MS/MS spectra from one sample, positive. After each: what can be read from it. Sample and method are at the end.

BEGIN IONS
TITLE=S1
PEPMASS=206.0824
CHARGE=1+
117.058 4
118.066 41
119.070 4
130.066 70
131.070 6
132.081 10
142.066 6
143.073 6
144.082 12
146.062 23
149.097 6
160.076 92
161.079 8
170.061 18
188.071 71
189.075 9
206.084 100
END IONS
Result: Indolelactic acid, C11H11NO3, [M+H]+, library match (level 2). SMILES C(=O)(O)C(O)Cc1c[nH]c2ccccc12. Retention 174 s.
Annotated peaks: m/z 118.066 C8H8N+ from *c1c[nH]c2ccccc12 | m/z 130.066 C9H8N+ indolylmethyl (quinolinium) | m/z 132.081 C9H10N+ from *Cc1c[nH]c2ccccc12 | m/z 142.066 C10H8N+ (CH2O2 + H2O lost) | m/z 144.082 C10H10N+ (CH2O3 lost) | m/z 160.076 C10H10NO+ (CH2O2 lost) | m/z 170.061 C11H8NO+ (2 H2O lost) | m/z 188.071 C11H10NO2+ (H2O lost) | m/z 206.084 C11H12NO3+ precursor

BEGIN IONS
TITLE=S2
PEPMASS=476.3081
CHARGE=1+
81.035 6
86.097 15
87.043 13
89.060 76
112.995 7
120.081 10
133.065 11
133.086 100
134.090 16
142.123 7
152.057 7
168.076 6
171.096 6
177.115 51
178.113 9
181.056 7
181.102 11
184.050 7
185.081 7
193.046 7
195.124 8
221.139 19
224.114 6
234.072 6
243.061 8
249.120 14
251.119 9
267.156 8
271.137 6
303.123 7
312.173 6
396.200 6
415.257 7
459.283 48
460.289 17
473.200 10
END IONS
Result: Composition C20H46NO11+; not identified further. Retention 168 s.
Annotated peaks: m/z 89.060 C4H9O2+ | m/z 133.065 C9H9O+ | m/z 133.086 C6H13O3+ | m/z 152.057 C4H10NO5+ | m/z 177.115 C11H15NO+• | m/z 181.102 C14H13+ | m/z 185.081 C9H13O4+ | m/z 195.124 C8H19O5+ | m/z 221.139 C10H21O5+ | m/z 224.114 C8H18NO6+ | m/z 415.257 C18H39O10+ (C2H7NO lost) | m/z 459.283 C20H43O11+ (NH3 lost)

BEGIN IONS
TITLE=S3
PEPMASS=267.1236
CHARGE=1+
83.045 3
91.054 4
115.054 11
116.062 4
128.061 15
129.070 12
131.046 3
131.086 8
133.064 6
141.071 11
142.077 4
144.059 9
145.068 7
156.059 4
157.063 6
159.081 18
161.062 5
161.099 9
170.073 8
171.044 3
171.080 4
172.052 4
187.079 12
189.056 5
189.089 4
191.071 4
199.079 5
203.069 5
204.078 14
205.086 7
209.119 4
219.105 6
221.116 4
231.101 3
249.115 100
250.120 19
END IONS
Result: Ion C14H19O5+, likely [M+H]+ of C14H18O5; structure open. Retention 171 s.
Annotated peaks: m/z 115.054 C9H7+ | m/z 129.070 C10H9+ | m/z 131.086 C10H11+ | m/z 141.071 C11H9+ | m/z 159.081 C11H11O+ | m/z 171.080 C12H11O+ (C2H8O4 lost) | m/z 189.056 C11H9O3+ (C3H10O2 lost) | m/z 204.078 C12H12O3+• | m/z 205.086 C12H13O3+ (C2H6O2 lost) | m/z 249.115 C14H17O4+ (H2O lost)

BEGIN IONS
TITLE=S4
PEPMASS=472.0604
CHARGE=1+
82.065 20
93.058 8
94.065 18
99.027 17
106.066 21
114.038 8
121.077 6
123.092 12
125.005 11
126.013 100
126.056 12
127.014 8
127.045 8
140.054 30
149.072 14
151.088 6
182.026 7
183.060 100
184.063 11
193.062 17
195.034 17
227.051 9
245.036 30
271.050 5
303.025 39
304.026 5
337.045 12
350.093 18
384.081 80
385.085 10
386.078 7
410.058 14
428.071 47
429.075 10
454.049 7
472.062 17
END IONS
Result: Ion C16H18N5O8S2+, likely [M+H]+ of C16H17N5O8S2; structure open. Retention 164 s.
Structure candidates for C16H17N5O8S2 [M+H]+, most likely first: CC=C1CSC(C(NC(=O)C(=NOCC(=O)O)c2csc(N)n2)C(=O)O)N=C1C(=O)O: 11% | CC1OC(=O)C2=C1CSC(C(NC(=O)C(=NOCC(=O)O)c1csc(N)n1)C(=O)O)N2: 3% | other: 86%
Annotated peaks: m/z 82.065 C5H8N+ | m/z 94.065 C6H8N+ | m/z 99.027 C5H7S+ | m/z 106.066 C7H8N+ | m/z 114.038 C5H8NS+ | m/z 121.077 C7H9N2+ | m/z 123.092 C7H11N2+ | m/z 125.005 C4H3N3S+• | m/z 126.013 C4H4N3S+ | m/z 126.056 C6H8NO2+ | m/z 140.054 C7H10NS+ | m/z 149.072 C8H9N2O+ | m/z 151.088 C8H11N2O+ | m/z 183.060 C8H11N2OS+ | m/z 193.062 C9H9N2O3+ | m/z 350.093 C14H16N5O4S+ | m/z 384.081 C14H18N5O4S2+ (C2O4 lost) | m/z 386.078 C13H16N5O7S+ (C3H2OS lost) | m/z 428.071 C15H18N5O6S2+ (CO2 lost) | m/z 454.049 C16H16N5O7S2+ (H2O lost) | m/z 472.062 C16H18N5O8S2+ precursor

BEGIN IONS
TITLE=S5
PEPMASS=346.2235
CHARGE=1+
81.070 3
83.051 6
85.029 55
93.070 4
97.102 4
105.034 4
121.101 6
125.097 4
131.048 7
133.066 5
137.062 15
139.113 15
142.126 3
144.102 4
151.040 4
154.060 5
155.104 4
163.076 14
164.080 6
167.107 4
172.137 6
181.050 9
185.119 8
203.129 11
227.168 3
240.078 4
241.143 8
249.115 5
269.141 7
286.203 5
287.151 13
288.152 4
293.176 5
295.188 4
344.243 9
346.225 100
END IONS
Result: Level 3: CAR 10:1;O2 | C17H31NO6 | [M+H]+. Retention 174 s.
Annotated peaks: m/z 81.070 C6H9+ | m/z 85.029 C4H5O2+ | m/z 93.070 C7H9+ | m/z 97.102 C7H13+ | m/z 105.034 C7H5O+ | m/z 121.101 C9H13+ | m/z 125.097 C8H13O+ | m/z 133.066 C9H9O+ | m/z 139.113 C9H15O+ | m/z 144.102 C7H14NO2+ | m/z 151.040 C8H7O3+ | m/z 163.076 C10H11O2+ | m/z 167.107 C10H15O2+ | m/z 181.050 C9H9O4+ | m/z 203.129 C10H19O4+ | m/z 241.143 C13H21O4+ | m/z 286.203 C15H28NO4+ (C2H4O2 lost) | m/z 287.151 C14H23O6+ (C3H9N lost) | m/z 293.176 C17H25O4+ (2 H2O + NH3 lost) | m/z 346.225 C17H32NO6+ precursor

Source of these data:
Source: Homo sapiens
Acquired on: maXis
Preparation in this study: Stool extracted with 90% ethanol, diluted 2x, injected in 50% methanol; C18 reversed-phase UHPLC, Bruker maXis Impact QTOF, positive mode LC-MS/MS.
Extract: 90% ethanol
Clinical group: rotavirus vaccine non-responder
Cesarean delivery: No
Treatment: antibiotic use: <1 week
Material: stool
Project: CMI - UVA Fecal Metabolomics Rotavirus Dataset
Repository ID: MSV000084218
